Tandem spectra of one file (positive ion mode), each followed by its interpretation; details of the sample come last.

{"spectrum": 1, "precursor": 450.3177, "precursor_charge": "1+", "mz_values": [414.297, 339.265, 201.162, 321.256, 415.300, 158.080, 161.131, 215.177, 340.268, 175.147, 147.115, 177.126, 149.132, 133.101, 413.302, 159.116, 135.116, 189.162, 121.101, 213.163, 254.202, 173.132, 95.085, 252.158, 107.084, 227.178, 163.111, 187.146], "intensity_values": [1.00, 0.64, 0.40, 0.35, 0.29, 0.27, 0.25, 0.22, 0.20, 0.20, 0.18, 0.16, 0.16, 0.15, 0.14, 0.13, 0.12, 0.12, 0.11, 0.10, 0.10, 0.10, 0.10, 0.10, 0.09, 0.09, 0.09, 0.08], "ann": ["C26H40NO3+ (2 H2O lost)", "C24H35O+", "C15H21+", "C24H33+", "", "C7H12NO3+", "C12H17+", "C16H23+", "", "C13H19+", "C11H15+", "C12H17O+", "C11H17+", "C10H13+", "", "C12H15+", "C10H15+", "C14H21+", "C9H13+", "C16H21+", "", "C13H17+", "C7H11+", "C14H22NO3+", "C8H11+", "C17H23+", "C11H15O+", "C14H19+"]}
Annotation: C26H43NO5, seen as [M+H]+. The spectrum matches Glycoursodeoxycholic acid, CC(CCC(=O)NCC(=O)O)C1CCC2C3C(O)CC4CC(O)CCC4(C)C3CCC12C (MSI level 2). Could also be glycodeoxycholic acid (CC(CCC(=O)NCC(=O)O)C1CCC2C3CCC4CC(O)CCC4(C)C3CC(O)C12C). Compound class: Lipids and lipid-like molecules / Steroids and steroid derivatives. RT = 5.3 min

{"spectrum": 2, "precursor": 667.1870, "precursor_charge": "1+", "mz_values": [631.166, 632.166, 633.169, 649.178, 639.195, 650.173, 640.191, 590.160, 624.174, 337.103, 667.187, 355.096, 641.223, 665.440, 630.173, 283.270, 603.177, 585.162, 629.177, 136.062, 591.169, 604.169, 602.172, 588.143], "intensity_values": [1.00, 0.45, 0.17, 0.14, 0.12, 0.10, 0.08, 0.07, 0.07, 0.07, 0.07, 0.06, 0.05, 0.05, 0.05, 0.05, 0.05, 0.04, 0.04, 0.04, 0.04, 0.04, 0.04, 0.04], "ann": ["", "", "", "C30H34FN2O11S+ (H2O lost)", "C29H36FN2O11S+ (CO lost)", "C30H33FNO12S+ (NH3 lost)", "C29H35FNO12S+ (HCN lost)", "", "", "", "", "", "", "", "", "", "C29H32FN2O9S+ (CH2O2 + H2O lost)", "", "", "", "", "", "", ""]}
Annotation: Ion C30H36FN2O12S+; neutral C30H35FN2O12S, RDBE 14; structure open. RT = 8.9 min

{"spectrum": 3, "precursor": 496.3335, "precursor_charge": "1+", "mz_values": [184.072, 104.106, 496.336, 185.076, 313.271, 124.997, 478.325, 86.096, 258.109, 105.032], "intensity_values": [1.00, 0.23, 0.22, 0.06, 0.06, 0.05, 0.04, 0.04, 0.03, 0.03], "ann": ["C5H15NO4P+", "C5H14NO+", "C24H51NO7P+ (precursor)", "", "C19H37O3+", "", "C24H49NO6P+ (H2O lost)", "C5H12N+", "", ""]}
Annotation: Ion formula C24H51NO7P+; adduct and structure open. Class: Glycerophospholipids. Estimated probability 0.99. RT = 6.5 min

{"spectrum": 4, "precursor": 497.1742, "precursor_charge": "1+", "mz_values": [497.174, 233.075, 381.091, 382.098, 105.033, 234.079, 337.101, 283.024, 149.060, 261.110, 239.005, 215.024, 163.077, 277.060, 338.105, 383.100, 93.068, 375.143], "intensity_values": [1.00, 0.36, 0.30, 0.08, 0.05, 0.05, 0.05, 0.04, 0.03, 0.02, 0.02, 0.02, 0.01, 0.01, 0.01, 0.01, 0.01, 0.01], "ann": ["C25H30NaO9+ (precursor)", "C11H14NaO4+", "C19H18NaO7+", "", "C7H5O+", "", "C18H18NaO5+", "", "C9H9O2+", "", "", "", "", "", "", "", "", ""]}
Annotation: Ion C25H30NaO9+, likely [M+Na]+ of C25H30O9; structure open. Class: Benzene and substituted derivatives. Estimated probability 0.90. RT = 5.7 min

{"spectrum": 5, "precursor": 466.3134, "precursor_charge": "1+", "mz_values": [412.282, 337.250, 319.240, 413.285, 209.131, 158.081, 227.142, 213.163, 338.255, 199.147, 430.291, 145.101, 159.118, 320.246, 227.180, 229.156, 157.101, 211.146, 225.163, 107.086, 241.195, 121.100, 241.158, 299.137, 133.101, 185.129, 171.115, 147.116], "intensity_values": [1.00, 0.56, 0.29, 0.27, 0.19, 0.19, 0.19, 0.17, 0.15, 0.14, 0.11, 0.09, 0.08, 0.08, 0.07, 0.07, 0.07, 0.06, 0.06, 0.06, 0.06, 0.05, 0.05, 0.05, 0.05, 0.05, 0.05, 0.04], "ann": ["C26H38NO3+ (3 H2O lost)", "C24H33O+", "C24H31+", "", "C16H17+", "C7H12NO3+", "C16H19O+", "C16H21+", "", "C15H19+", "C26H40NO4+ (2 H2O lost)", "C11H13+", "C12H15+", "", "C17H23+", "", "C12H13+", "C16H19+", "C17H21+", "C8H11+", "C18H25+", "C9H13+", "C17H21O+", "", "C10H13+", "", "C13H15+", "C11H15+"]}
Annotation: Neutral formula C26H43NO6 ([M+H]+); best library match glycocholic acid, SMILES C12(C)CCC(O)CC1CC(O)C1C2CC(O)C2(C)C(C(C)CCC(=O)NCC(=O)O)CCC12. The spectrum does not separate it from glycohyocholic acid (CC(CCC(=O)NCC(=O)O)C1CCC2C3C(O)C(O)C4CC(O)CCC4(C)C3CCC12C). Compound class: Lipids and lipid-like molecules / Steroids and steroid derivatives. RT = 4.8 min

{"spectrum": 6, "precursor": 514.2801, "precursor_charge": "1+", "mz_values": [355.260, 335.234, 460.249, 126.021, 337.251, 478.258, 317.225, 356.264, 227.140, 336.238, 380.291, 461.252, 462.265, 208.067, 353.244, 213.164, 161.131, 373.267, 253.161, 479.263, 319.240, 209.131, 145.101, 199.146, 173.132, 159.116, 235.146, 245.155], "intensity_values": [1.00, 0.69, 0.52, 0.42, 0.30, 0.25, 0.25, 0.24, 0.24, 0.20, 0.19, 0.17, 0.17, 0.17, 0.15, 0.14, 0.14, 0.14, 0.13, 0.13, 0.12, 0.12, 0.12, 0.11, 0.10, 0.10, 0.10, 0.09], "ann": ["C24H35O2+", "C24H31O+", "C26H38NO4S+ (3 H2O lost)", "C2H8NO3S+", "C24H33O+", "C26H40NO5S+ (2 H2O lost)", "C24H29+", "", "C16H19O+", "", "", "", "", "", "C24H33O2+", "C16H21+", "C12H17+", "", "", "", "C24H31+", "C16H17+", "C11H13+", "C15H19+", "C13H17+", "C12H15+", "C18H19+", ""]}
Annotation: Ion C26H44NO7S+, likely [M+H]+ of C26H43NO7S; structure open. Class: Steroids and steroid derivatives. Estimated probability 0.73. RT = 4.4 min.
Ranked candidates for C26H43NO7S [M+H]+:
  0.09 7-oxo-taurodeoxycholate, CC(CCC(=O)NCCS(=O)(=O)O)C1CCC2C3C(=O)CC4CC(O)CCC4(C)C3CC(O)C12C
  0.03 CC(CCC(=O)NCCS(=O)(=O)O)C1CCC23C4C(CC(O)C12C)C1(C)CCC(O)CC1CC43O
  0.88 none of these

{"spectrum": 7, "precursor": 431.3119, "precursor_charge": "1+", "mz_values": [413.302, 414.306, 367.298, 145.100, 159.116, 255.208, 213.162, 227.178, 147.116, 199.147, 241.193, 133.064, 173.131, 254.201, 171.115, 239.179, 185.132, 253.194, 113.095, 331.222, 305.207, 119.083, 95.085, 135.116, 368.298, 121.100, 107.085, 215.177], "intensity_values": [1.00, 0.24, 0.19, 0.18, 0.17, 0.16, 0.16, 0.13, 0.10, 0.10, 0.09, 0.09, 0.09, 0.08, 0.08, 0.08, 0.08, 0.08, 0.07, 0.07, 0.07, 0.06, 0.06, 0.06, 0.06, 0.06, 0.05, 0.05], "ann": ["C27H41O3+ (H2O lost)", "", "", "C11H13+", "C12H15+", "C19H27+", "C16H21+", "C17H23+", "C11H15+", "C15H19+", "C18H25+", "", "C13H17+", "", "C13H15+", "C18H23+", "C14H17+", "C19H25+", "", "C21H31O3+", "", "", "C7H11+", "C10H15+", "", "C9H13+", "C8H11+", "C16H23+"]}
Annotation: Level 2: C27H46O6 | [M+H-2H2O]+ | CC(CCCC(CO)C(=O)O)C1CCC2C3C(O)CC4CC(O)CCC4(C)C3CC(O)C12C. RT = 5.5 min

{"spectrum": 8, "precursor": 358.2563, "precursor_charge": "1+", "mz_values": [163.075, 105.033, 358.256, 137.131, 95.084, 155.141, 81.070, 164.078, 144.100, 149.061, 106.034, 85.026, 299.185, 156.148, 96.088, 145.099], "intensity_values": [1.00, 0.72, 0.38, 0.36, 0.29, 0.24, 0.10, 0.07, 0.06, 0.05, 0.04, 0.03, 0.03, 0.03, 0.03, 0.03], "ann": ["C10H11O2+", "C7H5O+", "C19H36NO5+ (precursor)", "C10H17+", "C7H11+", "C10H19O+", "C6H9+", "", "C7H14NO2+", "C9H9O2+", "", "", "", "", "", ""]}
Annotation: Ion formula C19H36NO5+; adduct and structure open. Estimated probability 1.00. RT = 4.7 min

{"spectrum": 9, "precursor": 468.3046, "precursor_charge": "1+", "mz_values": [184.072, 104.108, 468.305, 215.020, 86.095, 95.084, 149.056, 185.077, 285.245, 124.999, 337.098, 465.283], "intensity_values": [1.00, 0.27, 0.23, 0.16, 0.14, 0.09, 0.09, 0.08, 0.06, 0.05, 0.05, 0.04], "ann": ["C5H15NO4P+", "C5H14NO+", "C22H47NO7P+ (precursor)", "", "C5H12N+", "C7H11+", "", "", "", "C2H6O4P+", "", ""]}
Annotation: [M+H]+ of LPC 14:0, C22H46NO7P (rule-based lipid annotation). RT = 5.9 min

{"spectrum": 10, "precursor": 431.3115, "precursor_charge": "1+", "mz_values": [413.301, 414.304, 367.294, 227.179, 159.117, 145.100, 255.210, 213.163, 147.117, 199.147, 429.294, 241.195, 113.096, 185.129, 171.118, 305.210, 254.200, 131.086, 121.099, 253.190, 161.132, 119.085, 331.230, 239.177, 133.102, 135.116, 105.069, 431.310], "intensity_values": [1.00, 0.20, 0.20, 0.16, 0.16, 0.16, 0.14, 0.14, 0.14, 0.12, 0.12, 0.11, 0.10, 0.10, 0.09, 0.09, 0.08, 0.08, 0.08, 0.07, 0.07, 0.07, 0.06, 0.06, 0.06, 0.06, 0.06, 0.05], "ann": ["C27H41O3+ (H2O lost)", "", "", "C17H23+", "C12H15+", "C11H13+", "C19H27+", "C16H21+", "C11H15+", "C15H19+", "", "C18H25+", "C7H13O+", "", "C13H15+", "C19H29O3+", "", "C10H11+", "", "", "C12H17+", "C9H11+", "", "C18H23+", "C10H13+", "C10H15+", "C8H9+", "C27H43O4+ (precursor)"]}
Annotation: Ion formula C27H43O4+; adduct and structure open. Class: Steroids and steroid derivatives. Estimated probability 1.00. RT = 5.5 min

{"spectrum": 11, "precursor": 332.1483, "precursor_charge": "1+", "mz_values": [149.059, 105.033, 150.062, 106.037], "intensity_values": [1.00, 0.23, 0.10, 0.02], "ann": ["C9H9O2+", "C7H5O+ benzoyl", "", ""]}
Annotation: Best structure, with high confidence: Diethylene glycol dibenzoate, O=C(OCCOCCOC(=O)c1ccccc1)c1ccccc1 (C18H18O5, [M+NH4]+). Class: Benzene and substituted derivatives. Estimated probability 0.97. RT = 4.7 min.
Ranked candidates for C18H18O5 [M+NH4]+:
  0.97 Diethylene glycol dibenzoate, O=C(OCCOCCOC(=O)c1ccccc1)c1ccccc1
  0.03 none of these

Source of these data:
Species: Homo sapiens
MS platform: maXis
Preparation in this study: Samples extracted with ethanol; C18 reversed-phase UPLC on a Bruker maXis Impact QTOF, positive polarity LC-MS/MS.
Clinical group: healthy late preterm infant
Method: C18 RP-UPLC maXis Impact positive mode
Material: feces
MassIVE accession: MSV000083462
